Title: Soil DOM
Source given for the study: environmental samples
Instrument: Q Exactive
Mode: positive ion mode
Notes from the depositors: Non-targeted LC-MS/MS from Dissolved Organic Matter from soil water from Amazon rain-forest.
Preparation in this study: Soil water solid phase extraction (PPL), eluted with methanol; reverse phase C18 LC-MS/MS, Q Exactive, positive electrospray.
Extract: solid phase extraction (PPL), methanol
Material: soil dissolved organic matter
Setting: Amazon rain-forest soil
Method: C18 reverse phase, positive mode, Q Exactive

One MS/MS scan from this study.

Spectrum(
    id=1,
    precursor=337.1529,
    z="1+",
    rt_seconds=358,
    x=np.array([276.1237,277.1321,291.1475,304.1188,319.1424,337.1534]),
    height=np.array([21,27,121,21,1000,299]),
    label=["","","C19H19N2O+","","C20H19N2O2+","C20H21N2O3+ precursor"]
)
Ion C20H21N2O3+, likely [M+H]+ of C20H20N2O3; structure open.
Possible structures for C20H20N2O3 [M+H]+ (probability): 14% Cc1ccc(-n2ccnc2)cc1C(O)c1c(C)cc(C(=O)O)cc1C; 86% other
